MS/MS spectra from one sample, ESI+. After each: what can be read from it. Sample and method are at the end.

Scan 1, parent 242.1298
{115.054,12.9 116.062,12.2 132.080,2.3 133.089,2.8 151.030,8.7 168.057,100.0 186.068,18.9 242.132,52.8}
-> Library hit: threo-Dihydrobupropion; C13H20ClNO; [M+H]+; CC(NC(C)(C)C)C(O)c1cccc(Cl)c1. Class: Benzenoids / Benzene and substituted derivatives. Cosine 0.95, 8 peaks. Retention 30 s.
Peak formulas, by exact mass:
- 115.054 = C9H7+
- 116.062 = C9H8+•
- 132.080 = C9H10N+
- 168.057 = C9H11ClN+
- 186.068 = C9H13ClNO+ (*NC(C)C(O)c1cccc(Cl)c1)
- 242.132 = C13H21ClNO+ (precursor)

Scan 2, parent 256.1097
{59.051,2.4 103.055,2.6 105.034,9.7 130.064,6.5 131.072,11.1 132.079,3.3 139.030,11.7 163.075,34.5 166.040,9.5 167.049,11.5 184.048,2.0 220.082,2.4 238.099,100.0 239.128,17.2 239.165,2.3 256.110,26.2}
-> Tentative: Radafaxine (C13H18ClNO2, [M+H]+), CC1NC(C)(C)COC1(O)c1cccc(Cl)c1, or a close isomer. Alternative with the same formula: hydroxybupropion (CC(NC(C)(C)CO)C(=O)c1cccc(Cl)c1). (Organoheterocyclic compounds > Oxazinanes). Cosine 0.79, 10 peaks. Retention 32 s.
Peak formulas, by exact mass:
- 103.055 = C8H7+
- 130.064 = C9H8N+
- 131.072 = C9H9N+•
- 139.030 = C8H8Cl+
- 167.049 = C9H10ClN+•
- 238.099 = C13H17ClNO+
- 256.110 = C13H19ClNO2+ (precursor)

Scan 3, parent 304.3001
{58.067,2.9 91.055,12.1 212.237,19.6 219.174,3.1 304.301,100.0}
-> Ion formula C21H38N+; adduct and structure open. Likely class: Benzene and substituted derivatives. Retention 50 s.
Peak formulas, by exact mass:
- 91.055 = C7H7+
- 212.237 = C14H30N+
- 304.301 = C21H38N+ (precursor)

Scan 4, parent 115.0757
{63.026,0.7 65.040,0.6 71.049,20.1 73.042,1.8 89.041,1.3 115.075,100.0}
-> C6H11O2+; most likely C6H10O2 as [M+H]+. No structure assigned. Retention 55 s.
Peak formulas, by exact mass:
- 71.049 = C4H7O+
- 115.075 = C6H11O2+ (precursor)

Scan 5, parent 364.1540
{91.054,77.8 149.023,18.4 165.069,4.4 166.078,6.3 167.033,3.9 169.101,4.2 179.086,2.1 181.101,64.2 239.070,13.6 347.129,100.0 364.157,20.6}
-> C22H22NO4+; most likely C22H18O4 as [M+NH4]+. No structure assigned. Retention 56 s.
Possible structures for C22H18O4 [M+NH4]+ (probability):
- dibenzyl benzene-1,3-dicarboxylate, O=C(OCc1ccccc1)c1cccc(C(=O)OCc2ccccc2)c1 0.19
- dibenzyl benzene-1,4-dicarboxylate, O=C(OCc1ccccc1)c1ccc(C(=O)OCc2ccccc2)cc1 0.13
- Dibenzyl phthalate, O=C(OCc1ccccc1)c1ccccc1C(=O)OCc1ccccc1 0.04
- something else 0.64
Peak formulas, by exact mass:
- 91.054 = C7H7+
- 149.023 = C8H5O3+
- 165.069 = C13H9+
- 169.101 = C13H13+
- 181.101 = C14H13+
- 239.070 = C15H11O3+
- 347.129 = C22H19O4+
- 364.157 = C22H22NO4+ (precursor)

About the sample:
Sample origin: Homo sapiens
This injection: method: reversed-phase LC-MS QTOF positive mode; material: plasma; clinical group: Diabetic; neuropathy: Neuropathy
Dataset: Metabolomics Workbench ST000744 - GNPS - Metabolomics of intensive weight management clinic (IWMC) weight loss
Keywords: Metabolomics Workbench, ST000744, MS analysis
